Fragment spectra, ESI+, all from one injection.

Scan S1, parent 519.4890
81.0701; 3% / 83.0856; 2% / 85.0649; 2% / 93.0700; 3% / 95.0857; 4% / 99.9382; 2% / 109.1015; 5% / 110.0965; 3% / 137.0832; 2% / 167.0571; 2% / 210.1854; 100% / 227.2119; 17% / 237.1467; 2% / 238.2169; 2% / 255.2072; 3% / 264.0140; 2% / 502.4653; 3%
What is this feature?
Composition C33H63N2O2+; not identified further. (p = 0.97). Retention time: 727 s.
Fragment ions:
  95.0857 C7H11+
  109.1015 C8H13+
  210.1854 C13H24NO+
  227.2119 C13H27N2O+

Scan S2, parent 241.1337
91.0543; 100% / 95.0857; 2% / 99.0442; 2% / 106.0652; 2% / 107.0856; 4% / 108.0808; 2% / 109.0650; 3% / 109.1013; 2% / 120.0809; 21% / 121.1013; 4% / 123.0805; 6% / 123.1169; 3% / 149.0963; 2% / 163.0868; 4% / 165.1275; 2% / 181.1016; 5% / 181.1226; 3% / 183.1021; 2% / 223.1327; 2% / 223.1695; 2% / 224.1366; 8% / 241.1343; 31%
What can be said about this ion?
Likely formula C15H16N2O ([M+H]+, ion C15H17N2O+). Class: Benzene and substituted derivatives. (p = 0.96). Retention time: 481 s.
Possible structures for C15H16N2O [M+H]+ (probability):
  1,3-Dibenzylurea, O=C(NCc1ccccc1)NCc1ccccc1 (0.52)
  other (0.48)
Fragment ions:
  91.0543 C7H7+
  120.0809 C8H10N+
  121.1013 C9H13+
  123.0805 C8H11O+
  163.0868 C9H11N2O+ loss of C6H6
  181.1016 C14H13+ loss of CH4N2O
  241.1343 C15H17N2O+ precursor

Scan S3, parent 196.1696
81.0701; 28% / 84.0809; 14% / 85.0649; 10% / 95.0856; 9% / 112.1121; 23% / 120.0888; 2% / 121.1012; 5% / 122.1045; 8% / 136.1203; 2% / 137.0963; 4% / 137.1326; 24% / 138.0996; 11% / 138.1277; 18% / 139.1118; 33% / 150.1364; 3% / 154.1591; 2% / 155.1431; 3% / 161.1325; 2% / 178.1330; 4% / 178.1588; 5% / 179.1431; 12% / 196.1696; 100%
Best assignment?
Composition C12H22NO+; not identified further. (p = 0.99). Retention time: 416 s.
Fragment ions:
  81.0701 C6H9+
  84.0809 C5H10N+
  85.0649 C5H9O+
  95.0856 C7H11+
  112.1121 C7H14N+ loss of C5H8O
  121.1012 C9H13+ loss of C3H9NO
  137.0963 C9H13O+ loss of C3H9N
  137.1326 C10H17+ loss of C2H5NO
  138.1277 C9H16N+ loss of C3H6O
  139.1118 C9H15O+ loss of C3H7N
  154.1591 C10H20N+ loss of C2H2O
  155.1431 C10H19O+ loss of C2H3N
  161.1325 C12H17+ loss of H2O + NH3
  178.1588 C12H20N+ loss of H2O
  179.1431 C12H19O+ loss of NH3
  196.1696 C12H22NO+ precursor

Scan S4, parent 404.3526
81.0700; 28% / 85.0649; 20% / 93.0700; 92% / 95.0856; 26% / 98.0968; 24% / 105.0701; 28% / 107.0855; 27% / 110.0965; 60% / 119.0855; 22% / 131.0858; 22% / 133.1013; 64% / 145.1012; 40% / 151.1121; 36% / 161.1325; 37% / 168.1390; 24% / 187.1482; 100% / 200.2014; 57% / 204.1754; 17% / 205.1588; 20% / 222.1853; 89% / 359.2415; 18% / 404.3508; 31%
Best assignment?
Tentative composition C26H46NO2+. (p = 0.72). Retention time: 686 s.
Fragment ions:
  81.0700 C6H9+
  85.0649 C5H9O+
  93.0700 C7H9+
  95.0856 C7H11+
  98.0968 C6H12N+
  105.0701 C8H9+
  107.0855 C8H11+
  110.0965 C7H12N+
  119.0855 C9H11+
  131.0858 C10H11+
  133.1013 C10H13+
  145.1012 C11H13+
  151.1121 C10H15O+
  161.1325 C12H17+
  168.1390 C10H18NO+
  187.1482 C14H19+
  200.2014 C12H26NO+
  204.1754 C14H22N+
  205.1588 C14H21O+
  222.1853 C14H24NO+
  404.3508 C26H46NO2+ precursor

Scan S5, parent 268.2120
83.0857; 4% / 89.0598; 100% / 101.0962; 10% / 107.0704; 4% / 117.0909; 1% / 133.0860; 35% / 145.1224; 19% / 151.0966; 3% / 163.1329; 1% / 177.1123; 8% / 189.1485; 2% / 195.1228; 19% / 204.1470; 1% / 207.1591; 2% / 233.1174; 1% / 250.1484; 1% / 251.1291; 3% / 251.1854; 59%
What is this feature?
Tetraethyleneglycol monobutyl ether, CCCCOCCOCCOCCOCCO; C12H26O5, [M+NH4]+. No standard was run. Class: Organooxygen compounds. (p = 0.92). Retention time: 346 s.
Possible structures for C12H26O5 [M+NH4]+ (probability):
  Tetraethyleneglycol monobutyl ether, CCCCOCCOCCOCCOCCO (0.92)
  other (0.08)
Fragment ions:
  83.0857 C6H11+
  89.0598 C4H9O2+
  101.0962 C6H13O+
  133.0860 C6H13O3+
  145.1224 C8H17O2+
  195.1228 C8H19O5+ loss of C4H11N
  251.1854 C12H27O5+ loss of NH3

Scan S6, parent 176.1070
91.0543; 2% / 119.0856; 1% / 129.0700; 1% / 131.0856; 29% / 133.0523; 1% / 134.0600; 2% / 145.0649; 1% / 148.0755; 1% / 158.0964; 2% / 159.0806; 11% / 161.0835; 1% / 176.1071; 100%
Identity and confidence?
Composition C11H14NO+; not identified further. (p = 1.00). Retention time: 388 s.
Fragment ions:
  91.0543 C7H7+ loss of C4H7NO
  131.0856 C10H11+ loss of CH3NO
  134.0600 C8H8NO+ loss of C3H6
  145.0649 C10H9O+ loss of CH5N
  158.0964 C11H12N+ loss of H2O
  159.0806 C11H11O+ loss of NH3
  176.1071 C11H14NO+ precursor

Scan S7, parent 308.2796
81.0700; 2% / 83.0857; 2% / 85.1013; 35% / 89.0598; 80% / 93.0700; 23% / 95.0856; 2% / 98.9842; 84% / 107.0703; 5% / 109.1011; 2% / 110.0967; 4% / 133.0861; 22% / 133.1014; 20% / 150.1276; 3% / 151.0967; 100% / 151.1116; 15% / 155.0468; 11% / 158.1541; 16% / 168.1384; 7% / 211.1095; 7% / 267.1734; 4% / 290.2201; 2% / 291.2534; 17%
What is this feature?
Likely formula C16H34O4 ([M+NH4]+, ion C16H38NO4+). Class: Organooxygen compounds. (p = 0.91). Retention time: 620 s.
Possible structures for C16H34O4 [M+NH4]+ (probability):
  2-[2-(2-decoxyethoxy)ethoxy]ethanol, CCCCCCCCCCOCCOCCOCCO (0.18)
  2-[2-[2-(8-methylnonoxy)ethoxy]ethoxy]ethanol, CC(C)CCCCCCCOCCOCCOCCO (0.08)
  2-[2-[2-(2-methylnonoxy)ethoxy]ethoxy]ethanol, CCCCCCCC(C)COCCOCCOCCO (0.04)
  2-[2-[2-(3-methylnonoxy)ethoxy]ethoxy]ethanol, CCCCCCC(C)CCOCCOCCOCCO (0.03)
  other (0.67)
Fragment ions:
  85.1013 C6H13+
  93.0700 C7H9+
  107.0703 C4H11O3+
  133.1014 C10H13+
  151.0967 C6H15O4+
  151.1116 C10H15O+
  158.1541 C9H20NO+
  168.1384 C10H18NO+
  291.2534 C16H35O4+ loss of NH3

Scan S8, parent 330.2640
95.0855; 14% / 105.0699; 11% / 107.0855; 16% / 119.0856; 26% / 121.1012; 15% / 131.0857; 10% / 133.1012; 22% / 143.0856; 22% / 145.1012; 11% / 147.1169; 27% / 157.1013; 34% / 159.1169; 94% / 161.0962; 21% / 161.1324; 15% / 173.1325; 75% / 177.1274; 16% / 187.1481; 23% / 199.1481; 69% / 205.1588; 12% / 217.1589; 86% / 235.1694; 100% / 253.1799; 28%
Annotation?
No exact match. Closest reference: 12-Hydroxy-6-epi-albrassitriol, CC1(C)CCCC2(C)C1C(O)C=C(CO)C2(O)CO ([M+NH4]+ 288.2169), shifted by +42.0470 (+C3H6). So [M+NH4]+ of C18H32O4. The scaffold is a hypothesis. Retention time: 487 s.
Fragment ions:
  95.0855 C7H11+
  105.0699 C8H9+
  107.0855 C8H11+
  119.0856 C9H11+
  121.1012 C9H13+
  131.0857 C10H11+
  133.1012 C10H13+
  143.0856 C11H11+
  145.1012 C11H13+
  147.1169 C11H15+
  157.1013 C12H13+
  159.1169 C12H15+
  161.0962 C11H13O+
  161.1324 C12H17+
  173.1325 C13H17+
  177.1274 C12H17O+
  199.1481 C15H19+
  217.1589 C15H21O+
  235.1694 C15H23O2+ loss of C3H13NO2

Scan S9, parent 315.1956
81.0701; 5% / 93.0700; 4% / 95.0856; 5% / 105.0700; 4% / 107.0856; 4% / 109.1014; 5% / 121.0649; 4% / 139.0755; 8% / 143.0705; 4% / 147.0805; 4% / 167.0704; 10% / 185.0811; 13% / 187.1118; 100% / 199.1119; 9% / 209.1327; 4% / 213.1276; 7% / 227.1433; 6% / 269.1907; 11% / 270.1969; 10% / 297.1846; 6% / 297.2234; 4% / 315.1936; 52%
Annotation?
C20H26O3, [M+H]+: 1,4a-dimethyl-9-oxo-7-propan-2-yl-3,4,10,10a-tetrahydro-2H-phenanthrene-1-carboxylic acid or an isomer (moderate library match). C(=O)(O)C1(C)CCCC2(C)c3ccc(C(C)C)cc3C(=O)CC12. Class: Lipids and lipid-like molecules / Prenol lipids. Retention time: 614 s.
Fragment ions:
  147.0805 C10H11O+
  187.1118 C13H15O+
  199.1119 C14H15O+
  209.1327 C16H17+
  213.1276 C15H17O+
  227.1433 C16H19O+ loss of C4H8O2
  269.1907 C19H25O+ loss of CH2O2
  315.1936 C20H27O3+ precursor

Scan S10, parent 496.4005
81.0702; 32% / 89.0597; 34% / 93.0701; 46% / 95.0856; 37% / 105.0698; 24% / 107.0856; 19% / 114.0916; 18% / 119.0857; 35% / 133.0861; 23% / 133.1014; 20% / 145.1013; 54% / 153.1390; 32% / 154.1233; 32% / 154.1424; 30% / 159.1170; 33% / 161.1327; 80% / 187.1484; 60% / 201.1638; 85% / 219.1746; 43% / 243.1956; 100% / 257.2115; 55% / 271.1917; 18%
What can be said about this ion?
Composition C29H54NO5+; not identified further. (p = 1.00). Retention time: 703 s.
Fragment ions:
  81.0702 C6H9+
  93.0701 C7H9+
  95.0856 C7H11+
  105.0698 C8H9+
  107.0856 C8H11+
  119.0857 C9H11+
  133.1014 C10H13+
  145.1013 C11H13+
  154.1233 C9H16NO+
  159.1170 C12H15+
  161.1327 C12H17+
  187.1484 C14H19+
  201.1638 C15H21+
  219.1746 C15H23O+
  243.1956 C14H27O3+
  257.2115 C15H29O3+

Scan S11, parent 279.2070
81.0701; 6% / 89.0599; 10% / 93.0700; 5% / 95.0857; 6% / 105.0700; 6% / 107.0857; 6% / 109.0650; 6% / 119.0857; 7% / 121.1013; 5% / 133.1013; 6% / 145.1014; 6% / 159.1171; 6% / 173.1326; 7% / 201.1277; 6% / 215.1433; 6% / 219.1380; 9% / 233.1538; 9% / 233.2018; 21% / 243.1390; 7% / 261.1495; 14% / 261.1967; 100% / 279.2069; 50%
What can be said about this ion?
Likely formula C16H26N2O2 ([M+H]+, ion C16H27N2O2+). (p = 0.84). Retention time: 437 s.
Fragment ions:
  81.0701 C6H9+
  93.0700 C7H9+
  95.0857 C7H11+
  105.0700 C8H9+
  107.0857 C8H11+
  109.0650 C7H9O+
  119.0857 C9H11+
  121.1013 C9H13+
  133.1013 C10H13+
  145.1014 C11H13+
  159.1171 C12H15+
  173.1326 C13H17+
  201.1277 C14H17O+ loss of C2H10N2O
  215.1433 C15H19O+ loss of CH8N2O
  219.1380 C14H19O2+ loss of C2H8N2
  233.1538 C15H21O2+ loss of CH6N2
  233.2018 C15H25N2+ loss of CH2O2
  261.1967 C16H25N2O+ loss of H2O
  279.2069 C16H27N2O2+ precursor

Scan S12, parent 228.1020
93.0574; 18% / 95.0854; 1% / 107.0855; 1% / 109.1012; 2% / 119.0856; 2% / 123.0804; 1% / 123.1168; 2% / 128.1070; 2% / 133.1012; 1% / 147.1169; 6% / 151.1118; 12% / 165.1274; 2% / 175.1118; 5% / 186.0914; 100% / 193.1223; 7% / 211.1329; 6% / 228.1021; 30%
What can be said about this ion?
Likely formula C14H13NO2 ([M+H]+, ion C14H14NO2+). (p = 0.96). Retention time: 418 s.
Possible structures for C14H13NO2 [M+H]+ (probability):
  N-(4-phenoxyphenyl)acetamide, CC(=O)Nc1ccc(Oc2ccccc2)cc1 (0.34)
  N-(2-phenoxyphenyl)acetamide, CC(=O)Nc1ccccc1Oc1ccccc1 (0.04)
  other (0.62)
Fragment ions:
  93.0574 C6H7N+•
  186.0914 C12H12NO+ loss of C2H2O
  228.1021 C14H14NO2+ precursor

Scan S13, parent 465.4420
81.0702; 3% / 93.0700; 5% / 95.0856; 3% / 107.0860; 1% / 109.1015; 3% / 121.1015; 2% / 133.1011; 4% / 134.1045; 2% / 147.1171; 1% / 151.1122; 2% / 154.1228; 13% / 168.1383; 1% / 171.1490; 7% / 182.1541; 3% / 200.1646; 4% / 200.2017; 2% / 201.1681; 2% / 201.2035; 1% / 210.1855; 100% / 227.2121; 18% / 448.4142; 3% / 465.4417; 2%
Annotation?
Composition C29H57N2O2+; not identified further. (p = 0.96). Retention time: 717 s.
Fragment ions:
  93.0700 C7H9+
  133.1011 C10H13+
  154.1228 C9H16NO+
  171.1490 C9H19N2O+
  200.1646 C11H22NO2+
  210.1855 C13H24NO+
  227.2121 C13H27N2O+
  465.4417 C29H57N2O2+ precursor

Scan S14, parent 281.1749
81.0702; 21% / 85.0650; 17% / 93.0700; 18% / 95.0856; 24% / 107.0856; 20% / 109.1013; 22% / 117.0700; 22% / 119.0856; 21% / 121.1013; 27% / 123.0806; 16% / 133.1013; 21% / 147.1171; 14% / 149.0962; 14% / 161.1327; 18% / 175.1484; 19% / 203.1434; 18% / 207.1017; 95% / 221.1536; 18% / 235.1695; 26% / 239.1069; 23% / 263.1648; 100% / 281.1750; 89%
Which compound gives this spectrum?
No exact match. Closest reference: 5-hydroxyculmorin, CC1(C)C(O)CCC2(C)C3C(O)CC2(C)C(O)C31 ([M+H-H2O]+ 237.1849), shifted by +43.9898 (+CO2). That gives C16H25O4+. The scaffold is a hypothesis. Retention time: 560 s.
Fragment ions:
  81.0702 C6H9+
  85.0650 C5H9O+
  93.0700 C7H9+
  95.0856 C7H11+
  107.0856 C8H11+
  109.1013 C8H13+
  117.0700 C9H9+
  119.0856 C9H11+
  121.1013 C9H13+
  123.0806 C8H11O+
  133.1013 C10H13+
  147.1171 C11H15+
  149.0962 C10H13O+
  161.1327 C12H17+
  175.1484 C13H19+
  207.1017 C12H15O3+ loss of C4H10O
  221.1536 C14H21O2+ loss of C2H4O2
  235.1695 C15H23O2+ loss of CH2O2
  263.1648 C16H23O3+ loss of H2O
  281.1750 C16H25O4+ precursor

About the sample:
Source given for the study: environmental samples
Mass spectrometer: Q Exactive
Study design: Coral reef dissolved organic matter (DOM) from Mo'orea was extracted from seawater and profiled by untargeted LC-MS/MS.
Material: seawater DOM (PPL extract)
Method: Q Exactive LC-MS/MS, PPL extract
Setting: coral reef, Mo'orea
Dataset: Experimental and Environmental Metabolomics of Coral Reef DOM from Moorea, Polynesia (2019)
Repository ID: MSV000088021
